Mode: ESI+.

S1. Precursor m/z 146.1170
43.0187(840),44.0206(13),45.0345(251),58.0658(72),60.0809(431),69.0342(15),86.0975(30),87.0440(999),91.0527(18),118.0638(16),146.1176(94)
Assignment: Likely formula C7H16NO2 ([M]+, ion C7H16NO2+). RT = 908 s.
Chance of each structure for C7H16NO2 [M]+: Deoxycarnitine, C[N+](C)(C)CCCC(=O)O (31%); Acetylcholine, CC(=O)OCC[N+](C)(C)C (10%); other (59%)

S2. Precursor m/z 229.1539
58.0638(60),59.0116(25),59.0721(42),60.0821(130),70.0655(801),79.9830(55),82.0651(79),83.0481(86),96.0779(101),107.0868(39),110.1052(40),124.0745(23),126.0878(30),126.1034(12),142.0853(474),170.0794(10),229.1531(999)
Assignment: Ion formula C11H21N2O3+; adduct and structure open. Class: Carboxylic acids and derivatives. RT = 933 s.
Chance of each structure for C11H20N2O3 [M]+: Tmap, CC(C(=O)N1CCCC1C(=O)[O-])[N+](C)(C)C (30%); other (70%)

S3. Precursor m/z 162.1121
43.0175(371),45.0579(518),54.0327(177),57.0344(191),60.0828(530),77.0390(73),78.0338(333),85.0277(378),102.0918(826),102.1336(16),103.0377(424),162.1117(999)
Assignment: Ion formula C7H16NO3+; adduct and structure open. RT = 943 s

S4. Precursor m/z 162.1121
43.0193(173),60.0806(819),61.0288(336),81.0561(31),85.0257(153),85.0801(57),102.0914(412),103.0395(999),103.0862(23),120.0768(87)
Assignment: Ion formula C7H16NO3+; adduct and structure open. Class: Organonitrogen compounds. RT = 972 s

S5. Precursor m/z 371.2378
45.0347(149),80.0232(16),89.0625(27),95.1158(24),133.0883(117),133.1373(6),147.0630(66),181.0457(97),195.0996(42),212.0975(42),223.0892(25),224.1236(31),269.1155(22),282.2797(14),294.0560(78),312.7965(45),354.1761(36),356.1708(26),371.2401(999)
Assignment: Unknown. RT = 983 s

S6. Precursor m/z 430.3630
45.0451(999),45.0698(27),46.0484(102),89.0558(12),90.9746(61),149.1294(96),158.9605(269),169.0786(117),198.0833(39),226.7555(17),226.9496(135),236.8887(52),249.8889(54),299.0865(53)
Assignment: No annotation. RT = 990 s

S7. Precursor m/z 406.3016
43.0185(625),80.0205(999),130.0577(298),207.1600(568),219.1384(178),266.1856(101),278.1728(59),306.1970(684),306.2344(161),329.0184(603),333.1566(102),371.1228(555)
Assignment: Unassigned. RT = 999 s

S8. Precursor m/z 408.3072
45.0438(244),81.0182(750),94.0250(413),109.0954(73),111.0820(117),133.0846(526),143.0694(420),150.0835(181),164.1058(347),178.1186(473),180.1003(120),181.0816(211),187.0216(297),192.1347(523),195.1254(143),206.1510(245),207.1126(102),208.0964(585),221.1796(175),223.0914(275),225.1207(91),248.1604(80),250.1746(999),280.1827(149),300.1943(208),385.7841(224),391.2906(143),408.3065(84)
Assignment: Unknown. RT = 1006 s

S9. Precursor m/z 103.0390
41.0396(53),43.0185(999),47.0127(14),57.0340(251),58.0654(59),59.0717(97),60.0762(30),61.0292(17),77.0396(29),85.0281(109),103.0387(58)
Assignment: Ion formula C4H7O3+; adduct and structure open. May be an in-source fragment. RT = 1017 s

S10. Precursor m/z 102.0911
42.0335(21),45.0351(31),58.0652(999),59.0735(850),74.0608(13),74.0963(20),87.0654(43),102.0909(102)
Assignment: Ion formula C5H12NO+; adduct and structure open. Class: Organonitrogen compounds. RT = 1020 s

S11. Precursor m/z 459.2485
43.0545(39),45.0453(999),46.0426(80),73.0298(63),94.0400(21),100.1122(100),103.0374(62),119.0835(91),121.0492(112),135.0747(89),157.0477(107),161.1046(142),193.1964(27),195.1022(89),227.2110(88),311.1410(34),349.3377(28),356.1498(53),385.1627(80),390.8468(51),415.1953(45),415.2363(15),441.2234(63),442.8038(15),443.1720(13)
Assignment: Not annotated. RT = 1030 s

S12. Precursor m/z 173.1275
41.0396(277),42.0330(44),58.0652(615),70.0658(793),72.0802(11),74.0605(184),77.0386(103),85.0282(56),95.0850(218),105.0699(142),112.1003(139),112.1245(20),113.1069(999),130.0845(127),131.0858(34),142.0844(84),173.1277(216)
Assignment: Likely formula C8H16N2O2 ([M+H]+, ion C8H17N2O2+). RT = 1042 s.
Chance of each structure for C8H16N2O2 [M+H]+: 2-(1,4-dimethylpiperazin-2-yl)acetic acid, CN1CCN(C)C(CC(=O)O)C1 (41%); other (59%)

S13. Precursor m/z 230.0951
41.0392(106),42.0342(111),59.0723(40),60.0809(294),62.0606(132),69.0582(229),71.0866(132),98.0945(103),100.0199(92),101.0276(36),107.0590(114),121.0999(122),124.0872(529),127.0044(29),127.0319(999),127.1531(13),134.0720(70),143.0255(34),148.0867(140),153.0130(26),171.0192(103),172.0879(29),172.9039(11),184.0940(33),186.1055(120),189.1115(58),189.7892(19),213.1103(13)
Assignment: Ion formula C9H16N3O2S+; adduct and structure open. Class: Carboxylic acids and derivatives. RT = 1077 s

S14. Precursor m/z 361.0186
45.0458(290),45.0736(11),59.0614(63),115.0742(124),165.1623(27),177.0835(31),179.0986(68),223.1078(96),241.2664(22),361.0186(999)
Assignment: No confident match or formula. RT = 1084 s

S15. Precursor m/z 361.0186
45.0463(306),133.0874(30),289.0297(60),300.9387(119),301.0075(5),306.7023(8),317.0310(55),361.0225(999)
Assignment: Not annotated. RT = 1087 s

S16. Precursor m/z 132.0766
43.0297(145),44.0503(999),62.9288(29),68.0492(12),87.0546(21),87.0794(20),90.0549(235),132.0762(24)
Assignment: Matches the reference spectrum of Creatine. Formula C4H9N3O2, ion [M+H]+, structure CN(CC(=O)O)C(=N)N. Belongs to Organic acids and derivatives > Carboxylic acids and derivatives. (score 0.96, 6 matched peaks). RT = 1135 s

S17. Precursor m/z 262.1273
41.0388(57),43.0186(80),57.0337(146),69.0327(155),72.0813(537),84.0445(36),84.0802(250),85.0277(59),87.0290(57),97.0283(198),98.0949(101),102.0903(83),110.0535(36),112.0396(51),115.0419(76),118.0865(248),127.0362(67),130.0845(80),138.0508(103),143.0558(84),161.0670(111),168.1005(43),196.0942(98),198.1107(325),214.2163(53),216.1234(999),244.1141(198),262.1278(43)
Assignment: Ion formula C11H20NO6+; adduct and structure open. Class: Carboxylic acids and derivatives. RT = 1147 s

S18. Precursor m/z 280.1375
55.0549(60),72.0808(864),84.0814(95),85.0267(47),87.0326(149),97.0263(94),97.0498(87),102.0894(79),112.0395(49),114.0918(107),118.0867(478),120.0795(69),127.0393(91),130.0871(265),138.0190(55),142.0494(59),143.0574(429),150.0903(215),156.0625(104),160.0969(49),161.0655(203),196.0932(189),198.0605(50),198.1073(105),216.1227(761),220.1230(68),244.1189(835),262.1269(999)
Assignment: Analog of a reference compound (CC(C)(C)C(N)C(=O)OCC(=O)C(O)C(O)C(O)CO); mass difference -14.0157, -CH2. 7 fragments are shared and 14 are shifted. Ion C11H22NO7+, neutral C11H21NO7. Treat the relationship as a lead only. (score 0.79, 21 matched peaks). RT = 1149 s

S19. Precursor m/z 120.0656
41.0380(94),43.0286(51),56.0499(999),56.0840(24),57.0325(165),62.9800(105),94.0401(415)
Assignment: Likely formula C4H9NO3 ([M+H]+, ion C4H10NO3+). Class: Carboxylic acids and derivatives. RT = 1179 s.
Chance of each structure for C4H9NO3 [M+H]+: threonine, CC(O)C(N)C(=O)O (38%); 3-amino-3-hydroxy-2-methylpropanoic acid, CC(C(=O)O)C(N)O (6%); 2-hydroxy-4-aminobutanoate, NCCC(O)C(=O)O (4%); Homoserine, NC(CCO)C(=O)O (4%); other (48%)

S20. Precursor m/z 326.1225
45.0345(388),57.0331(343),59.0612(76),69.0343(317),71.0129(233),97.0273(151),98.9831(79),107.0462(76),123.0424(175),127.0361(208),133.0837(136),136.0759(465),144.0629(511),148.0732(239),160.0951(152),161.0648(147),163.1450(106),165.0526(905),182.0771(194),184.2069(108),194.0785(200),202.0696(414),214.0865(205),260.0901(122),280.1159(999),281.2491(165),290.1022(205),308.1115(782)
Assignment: Likely formula C15H19NO7 ([M+H]+, ion C15H20NO7+). Class: Carboxylic acids and derivatives. RT = 1230 s.
Chance of each structure: O=C(O)CCCC(NC(Cc1ccc(O)cc1)C(=O)O)C(=O)O as [M+H]+ (18%); N-Fructosyl tyrosine, O=C(O)C(Cc1ccc(O)cc1)NCC1(O)OC(CO)C(O)C1O as [M+H-H2O]+ (12%); O=C(O)C(Cc1ccc(O)cc1)NCC(=O)C(O)C(O)C(O)CO as [M+H-H2O]+ (6%); N-(1-deoxy-fructopyranos-1-yl)-tyrosine betaine, O=C(O)C(Cc1ccc(O)cc1)NCC1(O)OCC(O)C(O)C1O as [M+H-H2O]+ (4%); other (60%)

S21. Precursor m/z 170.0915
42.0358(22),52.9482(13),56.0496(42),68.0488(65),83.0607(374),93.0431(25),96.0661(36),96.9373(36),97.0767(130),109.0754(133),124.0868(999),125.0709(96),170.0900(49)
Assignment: 1-Methyl-L-histidine, Cn1cnc(CC(N)C(=O)O)c1 or a close isomer (C7H11N3O2, [M+H]+). Class: Carboxylic acids and derivatives. RT = 1288 s.
Chance of each structure for C7H11N3O2 [M+H]+: 1-Methyl-L-histidine, Cn1cnc(CC(N)C(=O)O)c1 (50%); other (50%)

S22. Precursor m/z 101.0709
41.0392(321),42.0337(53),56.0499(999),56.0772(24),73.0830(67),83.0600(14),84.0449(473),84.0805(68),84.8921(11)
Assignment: Ion formula C4H9N2O+; adduct and structure open. RT = 1304 s

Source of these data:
Organism: Homo sapiens
Mass spectrometer: 6545 Q-TOF LC/MS
Study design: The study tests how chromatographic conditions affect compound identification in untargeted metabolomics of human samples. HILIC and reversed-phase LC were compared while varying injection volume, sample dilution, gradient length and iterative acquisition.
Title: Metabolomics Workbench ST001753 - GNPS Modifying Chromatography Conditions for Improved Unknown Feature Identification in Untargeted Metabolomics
